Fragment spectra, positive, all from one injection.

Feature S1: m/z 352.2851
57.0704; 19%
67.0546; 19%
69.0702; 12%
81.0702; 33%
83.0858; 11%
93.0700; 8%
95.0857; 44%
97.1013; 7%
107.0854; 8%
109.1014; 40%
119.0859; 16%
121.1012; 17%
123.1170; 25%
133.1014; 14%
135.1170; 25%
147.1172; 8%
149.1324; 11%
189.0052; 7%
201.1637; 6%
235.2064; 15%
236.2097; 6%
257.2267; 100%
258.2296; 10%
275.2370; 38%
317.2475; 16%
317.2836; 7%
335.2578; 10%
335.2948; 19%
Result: C21H38NO3+; most likely C21H34O3 as [M+NH4]+. No structure assigned. (p = 0.95). RT = 5.3 min.
Assigned peaks: 57.0704 C4H9+ | 67.0546 C5H7+ | 69.0702 C5H9+ | 81.0702 C6H9+ | 83.0858 C6H11+ | 93.0700 C7H9+ | 95.0857 C7H11+ | 97.1013 C7H13+ | 107.0854 C8H11+ | 109.1014 C8H13+ | 119.0859 C9H11+ | 121.1012 C9H13+ | 123.1170 C9H15+ | 133.1014 C10H13+ | 135.1170 C10H15+ | 147.1172 C11H15+ | 149.1324 C11H17+ | 235.2064 C16H27O+ | 257.2267 C19H29+ (loss of C2H9NO3) | 275.2370 C19H31O+ (loss of C2H7NO2) | 317.2475 C21H33O2+ (loss of H2O + NH3) | 335.2578 C21H35O3+ (loss of NH3)

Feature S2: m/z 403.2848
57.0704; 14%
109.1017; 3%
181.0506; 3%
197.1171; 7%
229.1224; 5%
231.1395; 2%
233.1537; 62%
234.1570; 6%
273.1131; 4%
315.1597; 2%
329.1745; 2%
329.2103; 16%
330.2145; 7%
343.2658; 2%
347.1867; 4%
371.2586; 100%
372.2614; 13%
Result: C25H39O4+; most likely C25H38O4 as [M+H]+. No structure assigned. (p = 0.87). RT = 5.3 min.
Assigned peaks: 57.0704 C4H9+ | 197.1171 C11H17O3+ | 229.1224 C15H17O2+ | 233.1537 C15H21O2+ | 329.2103 C21H29O3+ (loss of C4H10O) | 371.2586 C24H35O3+ (loss of CH4O)

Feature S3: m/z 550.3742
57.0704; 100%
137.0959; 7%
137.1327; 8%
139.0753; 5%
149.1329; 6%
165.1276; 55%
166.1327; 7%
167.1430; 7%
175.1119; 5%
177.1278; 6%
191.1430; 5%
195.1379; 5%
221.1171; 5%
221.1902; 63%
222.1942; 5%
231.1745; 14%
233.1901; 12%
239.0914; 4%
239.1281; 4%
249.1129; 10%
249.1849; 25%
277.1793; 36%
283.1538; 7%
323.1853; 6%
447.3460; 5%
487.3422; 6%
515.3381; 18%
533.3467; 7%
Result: C31H52NO7+; most likely C31H48O7 as [M+NH4]+. No structure assigned. (p = 0.93). RT = 5.3 min.
Assigned peaks: 57.0704 C4H9+ | 137.0959 C9H13O+ | 137.1327 C10H17+ | 139.0753 C8H11O2+ | 149.1329 C11H17+ | 165.1276 C11H17O+ | 167.1430 C11H19O+ | 175.1119 C12H15O+ | 177.1278 C12H17O+ | 191.1430 C13H19O+ | 195.1379 C12H19O2+ | 221.1171 C13H17O3+ | 221.1902 C15H25O+ | 231.1745 C16H23O+ | 233.1901 C16H25O+ | 239.0914 C12H15O5+ | 239.1281 C13H19O4+ | 249.1129 C14H17O4+ | 249.1849 C16H25O2+ | 277.1793 C17H25O3+ | 283.1538 C15H23O5+ | 323.1853 C18H27O5+ | 447.3460 C28H47O4+ | 487.3422 C30H47O5+ (loss of CH5NO2) | 515.3381 C31H47O6+ (loss of H2O + NH3) | 533.3467 C31H49O7+ (loss of NH3)

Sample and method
Source given for the study: environmental samples
MS platform: Q Exactive
Preparation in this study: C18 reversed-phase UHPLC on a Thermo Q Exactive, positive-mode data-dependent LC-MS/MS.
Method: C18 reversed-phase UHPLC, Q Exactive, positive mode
Data set: EMP 500 Metabolomics
Tags: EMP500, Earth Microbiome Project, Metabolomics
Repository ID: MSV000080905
